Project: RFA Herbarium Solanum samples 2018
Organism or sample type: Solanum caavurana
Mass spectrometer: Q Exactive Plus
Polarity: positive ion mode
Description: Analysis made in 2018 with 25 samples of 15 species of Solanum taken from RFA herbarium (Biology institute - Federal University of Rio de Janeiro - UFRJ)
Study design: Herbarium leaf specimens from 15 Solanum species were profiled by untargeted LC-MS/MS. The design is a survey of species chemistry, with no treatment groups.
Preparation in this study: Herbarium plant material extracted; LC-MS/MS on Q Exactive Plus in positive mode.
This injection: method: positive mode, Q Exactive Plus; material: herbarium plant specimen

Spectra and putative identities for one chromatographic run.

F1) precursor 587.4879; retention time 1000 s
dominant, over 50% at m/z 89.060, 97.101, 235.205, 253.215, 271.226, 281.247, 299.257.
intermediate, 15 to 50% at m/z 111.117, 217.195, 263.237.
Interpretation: C34H67O7+; most likely C34H66O7 as [M+H]+. No structure assigned.
Peaks:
  m/z 97.101 C7H13+
  m/z 111.117 C8H15+
  m/z 217.195 C16H25+
  m/z 235.205 C16H27O+
  m/z 253.215 C16H29O2+
  m/z 263.237 C18H31O+
  m/z 271.226 C16H31O3+
  m/z 281.247 C18H33O2+
  m/z 299.257 C18H35O3+

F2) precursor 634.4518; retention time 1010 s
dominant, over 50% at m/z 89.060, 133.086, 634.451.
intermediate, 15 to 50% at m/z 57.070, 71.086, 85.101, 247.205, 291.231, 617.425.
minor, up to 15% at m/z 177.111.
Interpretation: Level 2: Nonoxynol-9 | C33H60O10 | [M+NH4]+ | CCCCCCCCCc1ccc(OCCOCCOCCOCCOCCOCCOCCOCCOCCO)cc1 No standard was run, so an isomer is possible.
Peaks:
  m/z 57.070 C4H9+ from *CCCC
  m/z 71.086 C5H11+ from *CCCCC
  m/z 85.101 C6H13+ from *CCCCCC
  m/z 89.060 C4H9O2+ from *CCOCCO
  m/z 133.086 C6H13O3+ from *CCOCCOCCO
  m/z 177.111 C8H17O4+ from *CCOCCOCCOCCO
  m/z 247.205 C17H27O+ from *CCOc1ccc(CCCCCCCCC)cc1
  m/z 291.231 C19H31O2+ from *CCOCCOc1ccc(CCCCCCCCC)cc1
  m/z 617.425 C33H61O10+
  m/z 634.451 C33H64NO10+ precursor

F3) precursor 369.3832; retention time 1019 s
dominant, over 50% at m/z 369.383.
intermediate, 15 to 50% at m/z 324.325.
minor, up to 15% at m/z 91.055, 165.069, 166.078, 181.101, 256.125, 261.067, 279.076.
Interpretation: C23H49N2O+; most likely C23H48N2O as [M+H]+. No structure assigned.
Ranked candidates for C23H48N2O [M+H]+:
  Stearamidopropyl dimethylamine, CCCCCCCCCCCCCCCCCC(=O)NCCCN(C)C: 0.42
  N-[3-(dimethylamino)propyl]-16-methylheptadecanamide, CC(C)CCCCCCCCCCCCCCC(=O)NCCCN(C)C: 0.10
  none of these: 0.48
Peaks:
  m/z 324.325 C21H42NO+
  m/z 369.383 C23H49N2O+ precursor

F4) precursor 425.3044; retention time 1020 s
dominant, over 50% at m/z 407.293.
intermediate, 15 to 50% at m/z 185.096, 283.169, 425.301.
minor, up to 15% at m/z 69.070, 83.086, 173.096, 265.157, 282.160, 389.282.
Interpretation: Tentative composition C28H41O3+. This ion alone may not settle the call.
Peaks:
  m/z 69.070 C5H9+
  m/z 83.086 C6H11+
  m/z 173.096 C12H13O+
  m/z 185.096 C13H13O+
  m/z 283.169 C19H23O2+
  m/z 407.293 C28H39O2+
  m/z 425.301 C28H41O3+ precursor

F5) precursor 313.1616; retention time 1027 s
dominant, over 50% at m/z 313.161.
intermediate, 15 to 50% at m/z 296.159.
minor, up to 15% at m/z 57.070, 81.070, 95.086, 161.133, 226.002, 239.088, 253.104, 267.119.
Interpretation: Tentative composition C20H25OS+.
Peaks:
  m/z 57.070 C4H9+
  m/z 95.086 C7H11+
  m/z 239.088 C16H15S+
  m/z 253.104 C17H17S+
  m/z 296.159 C20H24S+•
  m/z 313.161 C20H25OS+ precursor
